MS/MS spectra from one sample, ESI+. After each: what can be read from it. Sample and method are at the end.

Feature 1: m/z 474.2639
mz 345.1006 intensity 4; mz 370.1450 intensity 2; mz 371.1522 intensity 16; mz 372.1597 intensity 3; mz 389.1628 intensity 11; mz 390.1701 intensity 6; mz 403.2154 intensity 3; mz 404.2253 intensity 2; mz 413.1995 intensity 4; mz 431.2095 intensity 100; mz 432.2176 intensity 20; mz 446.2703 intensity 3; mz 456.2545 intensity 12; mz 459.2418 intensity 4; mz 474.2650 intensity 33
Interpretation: Ion formula probably C30H36NO4+. (p = 0.51). tR 352 s.
Annotated peaks: 371.1522: C24H21NO3+•; 389.1628: C24H23NO4+•; 390.1701: C24H24NO4+ (loss of C6H12); 431.2095: C27H29NO4+•; 432.2176: C27H30NO4+ (loss of C3H6); 456.2545: C30H34NO3+ (loss of H2O); 474.2650: precursor

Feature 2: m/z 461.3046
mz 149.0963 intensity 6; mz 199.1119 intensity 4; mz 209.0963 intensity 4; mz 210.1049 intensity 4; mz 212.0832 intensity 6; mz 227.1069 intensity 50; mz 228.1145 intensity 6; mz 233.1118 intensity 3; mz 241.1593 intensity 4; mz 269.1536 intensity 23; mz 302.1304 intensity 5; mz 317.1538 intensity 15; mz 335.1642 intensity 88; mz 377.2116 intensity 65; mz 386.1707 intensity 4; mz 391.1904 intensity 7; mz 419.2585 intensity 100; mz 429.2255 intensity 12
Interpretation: Likely formula C31H40O3 ([M+H]+, ion C31H41O3+). (p = 0.93). tR 352 s.
Annotated peaks: 149.0963: C10H13O+; 199.1119: C14H15O+; 227.1069: C15H15O2+; 269.1536: C18H21O2+; 317.1538: C22H21O2+; 335.1642: C22H23O3+; 377.2116: C25H29O3+ (loss of C6H12); 419.2585: C28H35O3+ (loss of C3H6)

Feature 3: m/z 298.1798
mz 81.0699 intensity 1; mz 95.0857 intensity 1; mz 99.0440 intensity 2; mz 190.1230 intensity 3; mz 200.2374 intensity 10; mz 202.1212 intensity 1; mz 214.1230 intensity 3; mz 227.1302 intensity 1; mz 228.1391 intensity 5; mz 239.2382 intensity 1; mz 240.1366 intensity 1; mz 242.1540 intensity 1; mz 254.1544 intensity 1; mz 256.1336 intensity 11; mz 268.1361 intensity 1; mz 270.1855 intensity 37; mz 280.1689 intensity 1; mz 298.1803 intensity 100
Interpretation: The ion is C19H24NO2+. (p = 0.99). tR 354 s.
Ranked candidates for C19H23NO2 [M+H]+: Pyromyxone A, CC(C)C1CC(=O)C2=C3NC(=O)C4=C3C(C)(CC=C21)CCC4 0.09; Cc1c(C(C)C)c(=O)oc2c3c4c(cc12)CCCN4CCC3 0.03; Cc1cc(=O)oc2c3c4c(c(C(C)C)c12)CCCN4CCC3 0.03; not listed 0.85
Annotated peaks: 99.0440: C5H7O2+; 190.1230: C12H16NO+; 214.1230: C14H16NO+ (loss of C5H8O); 228.1391: C15H18NO+ (loss of C4H6O); 256.1336: C16H18NO2+ (loss of C3H6); 270.1855: C18H24NO+ (loss of CO); 298.1803: precursor

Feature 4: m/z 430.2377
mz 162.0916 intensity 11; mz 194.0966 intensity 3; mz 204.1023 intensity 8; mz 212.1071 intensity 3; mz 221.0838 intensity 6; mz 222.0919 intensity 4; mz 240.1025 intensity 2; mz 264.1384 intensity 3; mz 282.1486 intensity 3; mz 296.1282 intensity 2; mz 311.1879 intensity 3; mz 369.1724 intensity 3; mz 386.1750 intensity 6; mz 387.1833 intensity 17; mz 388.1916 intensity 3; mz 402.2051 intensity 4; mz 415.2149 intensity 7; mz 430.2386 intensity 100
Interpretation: Likely formula C28H31NO3 ([M+H]+, ion C28H32NO3+). (p = 0.74). tR 364 s.
Annotated peaks: 162.0916: C10H12NO+; 194.0966: C14H12N+; 204.1023: C12H14NO2+; 212.1071: C14H14NO+; 221.0838: C15H11NO+•; 222.0919: C15H12NO+; 240.1025: C15H14NO2+; 264.1384: C18H18NO+; 282.1486: C18H20NO2+; 296.1282: C18H18NO3+; 311.1879: C20H25NO2+•; 369.1724: C25H23NO2+•; 386.1750: C25H24NO3+ (loss of C3H8); 387.1833: C25H25NO3+•; 388.1916: C25H26NO3+ (loss of C3H6); 402.2051: C26H28NO3+ (loss of C2H4); 415.2149: C27H29NO3+•; 430.2386: precursor

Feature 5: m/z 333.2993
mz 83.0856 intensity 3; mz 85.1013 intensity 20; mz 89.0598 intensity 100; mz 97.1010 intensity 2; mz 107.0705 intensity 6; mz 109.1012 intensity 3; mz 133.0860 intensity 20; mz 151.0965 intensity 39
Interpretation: The ion is C19H41O4+. Likely class: Organooxygen compounds. (p = 1.00). tR 369 s.
Annotated peaks: 85.1013: C6H13+; 107.0705: C4H11O3+; 151.0965: C6H15O4+

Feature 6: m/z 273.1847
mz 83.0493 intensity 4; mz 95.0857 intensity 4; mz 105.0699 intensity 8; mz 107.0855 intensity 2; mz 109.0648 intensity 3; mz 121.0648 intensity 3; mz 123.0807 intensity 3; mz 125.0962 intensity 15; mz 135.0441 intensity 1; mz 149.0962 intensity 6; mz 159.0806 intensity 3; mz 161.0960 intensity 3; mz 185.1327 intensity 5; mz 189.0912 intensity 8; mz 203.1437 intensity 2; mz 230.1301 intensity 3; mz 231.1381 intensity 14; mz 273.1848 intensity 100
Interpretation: The ion is C18H25O2+. (p = 1.00). tR 375 s.
Annotated peaks: 83.0493: C5H7O+; 95.0857: C7H11+; 105.0699: C8H9+; 107.0855: C8H11+; 109.0648: C7H9O+; 121.0648: C8H9O+; 123.0807: C8H11O+; 125.0962: C8H13O+; 135.0441: C8H7O2+; 149.0962: C10H13O+; 159.0806: C11H11O+; 161.0960: C11H13O+; 185.1327: C14H17+ (loss of C4H8O2); 189.0912: C12H13O2+ (loss of C6H12); 203.1437: C14H19O+ (loss of C4H6O); 230.1301: C15H18O2+•; 231.1381: C15H19O2+ (loss of C3H6); 273.1848: precursor

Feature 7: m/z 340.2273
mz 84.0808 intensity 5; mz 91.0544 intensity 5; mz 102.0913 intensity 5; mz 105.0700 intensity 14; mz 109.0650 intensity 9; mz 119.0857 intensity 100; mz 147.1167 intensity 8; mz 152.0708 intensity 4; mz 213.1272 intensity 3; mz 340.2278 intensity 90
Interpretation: The ion is C22H30NO2+. (p = 0.99). tR 381 s.
Annotated peaks: 84.0808: C5H10N+; 91.0544: C7H7+; 102.0913: C5H12NO+; 105.0700: C8H9+; 109.0650: C7H9O+; 119.0857: C9H11+; 147.1167: C11H15+; 340.2278: precursor

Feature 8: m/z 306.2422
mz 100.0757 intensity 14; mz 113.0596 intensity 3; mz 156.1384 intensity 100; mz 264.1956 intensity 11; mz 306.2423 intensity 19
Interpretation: The ion is C19H32NO2+. (p = 0.99). tR 392 s.
Annotated peaks: 100.0757: C5H10NO+; 156.1384: C9H18NO+; 264.1956: C16H26NO2+ (loss of C3H6); 306.2423: precursor

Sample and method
Organism or sample type: Homo sapiens
Acquired on: Q Exactive
Extract: methanol-water (1:1)
Method: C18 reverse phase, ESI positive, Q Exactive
Clinical group: no disease reported
Material: tooth powder
Data set: phase2 1000 teeth
